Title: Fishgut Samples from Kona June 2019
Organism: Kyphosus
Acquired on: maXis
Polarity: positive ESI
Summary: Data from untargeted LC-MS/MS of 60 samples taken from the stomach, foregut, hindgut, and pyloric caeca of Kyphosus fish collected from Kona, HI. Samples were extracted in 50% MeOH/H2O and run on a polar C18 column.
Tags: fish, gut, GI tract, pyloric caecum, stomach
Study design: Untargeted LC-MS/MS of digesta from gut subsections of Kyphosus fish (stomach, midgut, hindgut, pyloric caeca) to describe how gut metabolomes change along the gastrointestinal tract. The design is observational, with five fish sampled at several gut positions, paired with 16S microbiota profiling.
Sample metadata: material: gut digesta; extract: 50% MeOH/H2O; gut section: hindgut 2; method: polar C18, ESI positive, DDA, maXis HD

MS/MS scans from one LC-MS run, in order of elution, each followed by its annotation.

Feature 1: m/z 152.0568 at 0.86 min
0-5%: 136.032
5-20%: 80.024 [C3H2N3+ loss of C2H4N2O],102.953,104.970,106.893,110.036 [C4H4N3O+ loss of CH2N2],119.992,122.926
20-100%: 135.030 [C5H3N4O+ loss of NH3],152.056 [C5H6N5O+ (precursor)]
Interpretation: Composition C5H6N5O+; not identified further. Likely class: Imidazopyrimidines.

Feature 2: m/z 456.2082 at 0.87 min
5-20%: 164.106,210.111,212.129 [C11H18NO3+],220.081,231.144,277.145
20-100%: 136.063,230.140 [C11H20NO4+],258.134 [C12H20NO5+ loss of C6H14O7],276.145 [C12H22NO6+ loss of C6H12O6]
Interpretation: Likely formula C18H33NO12 ([M+H]+, ion C18H34NO12+).
Structure candidates for C18H33NO12 [M+H]+, most likely first: CC(C)CC(NCC1(O)OCC(O)C(OC2OC(CO)C(O)C(O)C2O)C1O)C(=O)O, p=0.23; CC(C)CC(NCC1(O)OC(CO)C(OC2OC(CO)C(O)C(O)C2O)C1O)C(=O)O, p=0.13; other, p=0.64

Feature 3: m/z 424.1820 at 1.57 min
5-20%: 97.028 [C5H5O2+],112.076 [C6H10NO+],197.098,209.103,406.173 [C17H28NO10+ loss of H2O]
20-100%: 100.075 [C5H10NO+],196.097 [C10H14NO3+],208.097 [C11H14NO3+],226.107 [C11H16NO4+ loss of C6H14O7],244.119 [C11H18NO5+ loss of C6H12O6]
Interpretation: Likely formula C17H29NO11 ([M+H]+, ion C17H30NO11+). Likely class: Organooxygen compounds.

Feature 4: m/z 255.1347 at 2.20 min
5-20%: 84.082 [C5H10N+ loss of C7H9NO4],120.080 [C8H10N+ loss of C4H9NO4],133.089 [C9H11N+•],143.074,146.096,149.115,158.096,163.125
20-100%: 148.113 [C10H14N+ loss of C2H5NO4],175.123 [C11H15N2+ loss of CH4O4]
Interpretation: Likely formula C12H18N2O4 ([M+H]+, ion C12H19N2O4+).
Structure candidates for C12H18N2O4 [M+H]+, most likely first: pyrraline, NC(CCCCn1c(C=O)ccc1CO)C(=O)O, p=0.30; other, p=0.70

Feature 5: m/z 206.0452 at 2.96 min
0-5%: 146.060
5-20%: 104.050 [C7H6N+ loss of C3H2O4],133.049,161.043,179.054
20-100%: 132.045 [C8H6NO+ loss of C2H2O3],160.040 [C9H6NO2+ loss of CH2O2],178.050 [C9H8NO3+ loss of CO]
Interpretation: Putatively xanthurenic acid (C10H7NO4, [M+H]+): O=C(O)c1cc(O)c2cccc(O)c2n1. (Organoheterocyclic compounds / Quinolines and derivatives)

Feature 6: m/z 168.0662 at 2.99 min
5-20%: 80.051,93.057,94.067,123.064,124.076 [C7H10NO+ loss of CO2],140.069,150.055 [C8H8NO2+ loss of H2O]
20-100%: 84.961,122.060 [C7H8NO+ loss of CH2O2],168.065 [C8H10NO3+ (precursor)]
Interpretation: Likely formula C8H9NO3 ([M+H]+, ion C8H10NO3+).
Structure candidates for C8H9NO3 [M+H]+, most likely first: Pyridoxal, Cc1ncc(CO)c(C=O)c1O, p=0.23; 2-hydroxy-3-pyridin-3-ylpropanoic acid, O=C(O)C(O)Cc1cccnc1, p=0.05; other, p=0.72

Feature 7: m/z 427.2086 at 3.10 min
5-20%: 171.080 [C12H11O+],228.103 [C14H14NO2+ loss of C6H17NO6]
20-100%: 120.081 [C8H10N+],198.092 [C13H12NO+],230.119 [C14H16NO2+ loss of C6H15NO6],246.115,264.124 [C14H18NO4+ loss of C6H13NO4],343.166 [C19H23N2O4+ loss of CH8O4],344.169,391.186 [C20H27N2O6+ loss of 2 H2O]
Interpretation: Likely formula C20H30N2O8 ([M+H]+, ion C20H31N2O8+).
Structure candidates for C20H30N2O8 [M+H]+, most likely first: CC(C)C(NC(=O)C(Cc1ccccc1)NCC(=O)C(O)C(O)C(O)CO)C(=O)O (in silico), p=0.13; other, p=0.87

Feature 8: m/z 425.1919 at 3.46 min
5-20%: 198.092 [C13H12NO+],247.119 [C11H19O6+ loss of C9H10N2O2],263.138
20-100%: 116.071 [C5H10NO2+],120.081 [C8H10N+],246.113 [C14H16NO3+ loss of C6H13NO5],264.124 [C14H18NO4+ loss of C6H11NO4],265.127,341.149 [C19H21N2O4+ loss of CH8O4],389.172 [C20H25N2O6+ loss of 2 H2O]
Interpretation: Likely formula C20H28N2O8 ([M+H]+, ion C20H29N2O8+). Likely class: Carboxylic acids and derivatives.
Structure candidates for C20H28N2O8 [M+H]+, most likely first: O=C(CNC(Cc1ccccc1)C(=O)N1CCCC1C(=O)O)C(O)C(O)C(O)CO (in silico), p=0.19; O=C(O)C1CCCN1C(=O)C(Cc1ccccc1)NCC1(O)OC(CO)C(O)C1O (in silico), p=0.04; other, p=0.77

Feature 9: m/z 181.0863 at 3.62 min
0-5%: 107.050,122.073,123.080 [C8H11O+ loss of C2H2O2],181.087 [C10H13O3+ (precursor)]
5-20%: 79.055 [C6H7+ loss of C4H6O3],105.070 [C8H9+ loss of C2H4O3],107.086 [C8H11+ loss of C2H2O3],136.084
20-100%: 91.055 [C7H7+ loss of C3H6O3],135.081 [C9H11O+ loss of CH2O2]
Interpretation: Composition C10H13O3+; not identified further.

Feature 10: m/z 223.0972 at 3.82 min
5-20%: 79.053,91.055 [C7H7+ loss of C5H8O4],93.071 [C7H9+ loss of C5H6O4],136.084,139.075 [C8H11O2+ loss of C4H4O2],149.097 [C10H13O+ loss of C2H2O3],163.077 [C10H11O2+ loss of C2H4O2]
20-100%: 121.065 [C8H9O+ loss of C4H6O3],135.081 [C9H11O+ loss of C3H4O3],181.087 [C10H13O3+ loss of C2H2O]
Interpretation: Likely formula C12H14O4 ([M+H]+, ion C12H15O4+).

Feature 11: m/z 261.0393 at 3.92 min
5-20%: 115.052,172.051,187.040 [C11H7O3+ loss of C2H2O3],200.047 [C12H8O3+•],244.033
20-100%: 171.044 [C11H7O2+ loss of C2H2O4],199.040 [C12H7O3+ loss of CH2O3],215.034 [C12H7O4+ loss of CH2O2],243.030 [C13H7O5+ loss of H2O],261.040 [C13H9O6+ (precursor)]
Interpretation: Likely formula C13H8O6 ([M+H]+, ion C13H9O6+).
Structure candidates for C13H8O6 [M+H]+, most likely first: Urolithin D, O=c1oc2c(O)c(O)ccc2c2cc(O)c(O)cc12, p=0.36; 6-(2-carboxyethenyl)-4-oxochromene-2-carboxylic acid, O=C(O)C=Cc1ccc2oc(C(=O)O)cc(=O)c2c1, p=0.03; other, p=0.61

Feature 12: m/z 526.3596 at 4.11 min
5-20%: 86.097 [C5H12N+],120.082 [C8H10N+],136.075 [C8H10NO+],169.096 [C6H11N5O+•],200.184,227.175 [C12H23N2O2+],230.159,300.196
20-100%: 199.181 [C11H23N2O+],229.155 [C11H21N2O3+]
Interpretation: Likely formula C26H47N5O6 ([M+H]+, ion C26H48N5O6+). Likely class: Polypeptides.

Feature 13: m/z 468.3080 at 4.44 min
0-5%: 111.075,450.294
5-20%: 109.101,112.086,423.304,424.313
20-100%: 110.072 [C5H8N3+],156.077 [C6H10N3O2+],422.302 [C23H40N3O4+ loss of CH2O2],468.308 [C24H42N3O6+ (precursor)]
Interpretation: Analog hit: *NC(Cc1cnc[nH]1)C(=O)O with * = one 13:1 alkyl chain | [M+H]+ | delta +132.0423 | +C5H8O4. Formula C24H41N3O6, [M+H]+. The formula is firmer than the structure.

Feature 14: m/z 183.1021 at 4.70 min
5-20%: 79.056,91.054 [C7H7+ loss of C3H8O3],122.071,124.084,136.084,137.035,146.040,171.031
20-100%: 123.081 [C8H11O+ loss of C2H4O2],135.081 [C9H11O+ loss of CH4O2]
Interpretation: Composition C10H15O3+; not identified further.

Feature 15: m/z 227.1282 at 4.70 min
5-20%: 105.070 [C8H9+ loss of C4H10O4],124.085,148.089,150.101,164.116,209.119 [C12H17O3+ loss of H2O]
20-100%: 123.081 [C8H11O+ loss of C4H8O3],135.080 [C9H11O+ loss of C3H8O3],149.096 [C10H13O+ loss of C2H6O3],163.112 [C11H15O+ loss of CH2O2 + H2O]
Interpretation: Likely formula C12H18O4 ([M+H]+, ion C12H19O4+).
Structure candidates for C12H18O4 [M+H]+, most likely first: 12-hydroxyjasmonic acid, O=C(O)CC1CCC(=O)C1CC=CCCO, p=0.10; Cc1c(CCC(=O)O)oc(CC(C)O)c1C (in silico), p=0.03; other, p=0.87

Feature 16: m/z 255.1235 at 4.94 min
5-20%: 91.054 [C7H7+ loss of C6H12O5],121.066 [C8H9O+ loss of C5H10O4],131.087 [C10H11+ loss of C3H8O5],136.084,137.061 [C8H9O2+ loss of C5H10O3],191.108 [C12H15O2+ loss of CH2O2 + H2O]
20-100%: 135.081 [C9H11O+ loss of C4H8O4],149.096 [C10H13O+ loss of C3H6O4],177.091 [C11H13O2+ loss of C2H6O3],195.102 [C11H15O3+ loss of C2H4O2]
Interpretation: Likely formula C13H18O5 ([M+H]+, ion C13H19O5+).
Structure candidates for C13H18O5 [M+H]+, most likely first: 3,4-dimethyl-5-carboxyethyl-2-furanbutanoic acid, Cc1c(CCCC(=O)O)oc(CCC(=O)O)c1C, p=0.26; 4-methyl-5-carboxyethyl-2-furanpentanoic acid, Cc1cc(CCCCC(=O)O)oc1CCC(=O)O, p=0.11; CC1CCC2CC(=O)OC3OC4CCC1C23OO4, p=0.09; CC12CCC3CCCC4CC(=O)OC(O1)C34OO2, p=0.05; CC12OCCC3(CCCC4CC(=O)OCC43O1)O2, p=0.04; other, p=0.45

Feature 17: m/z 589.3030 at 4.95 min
5-20%: 269.127,285.126 [C19H15N3+•],392.195,451.208,558.020,589.300 [C33H41N4O6+ (precursor)]
20-100%: 450.205,464.218 [C26H30N3O5+ loss of C7H11NO],465.223,466.233
Interpretation: Likely formula C33H40N4O6 ([M+H]+, ion C33H41N4O6+).
Structure candidates for C33H40N4O6 [M+H]+, most likely first: CC=C1C(=CC2=NC(=Cc3[nH]c(CC4NC(=O)C(CC)=C4C)c(C)c3CCC(=O)O)C(CCC(=O)O)=C2C)NC(=O)C1C (in silico), p=0.13; other, p=0.87

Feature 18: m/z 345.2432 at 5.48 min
5-20%: 147.117 [C11H15+ loss of C11H18O3],163.113 [C11H15O+ loss of C11H18O2],173.132,179.143,189.128 [C13H17O+ loss of C9H16O2],203.142
20-100%: 105.071,121.101 [C9H13+],133.102 [C10H13+],345.244 [C22H33O3+ (precursor)]
Interpretation: Composition C22H33O3+; not identified further.

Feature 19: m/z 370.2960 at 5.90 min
5-20%: 95.085 [C7H11+],121.102 [C9H13+],125.097,135.119,144.104,191.180 [C14H23+ loss of C7H17NO4],209.191 [C14H25O+ loss of C7H15NO3],311.225
20-100%: 85.029 [C4H5O2+],370.295 [C21H40NO4+ (precursor)]
Interpretation: [M+H]+ of CAR 14:1, C21H39NO4 (rule-based lipid annotation). The chain is known only by its carbons and double bonds.

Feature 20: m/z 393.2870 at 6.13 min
5-20%: 159.117 [C12H15+],173.133 [C13H17+],199.148 [C15H19+ loss of C6H18N4O3],292.203 [C16H26N3O2+ loss of C5H11NO],293.188 [C19H23N3+•],302.187 [C19H26O3+•],337.252
20-100%: 355.264,376.260 [C21H34N3O3+ loss of NH3],377.266
Interpretation: Ion formula probably C21H37N4O3+.
Structure candidates for C21H33N3O3 [M+NH4]+, most likely first: CC(C)(C)C(=O)Nc1cc(NC(=O)C(C)(C)C)cc(NC(=O)C(C)(C)C)c1, p=0.30; other, p=0.70
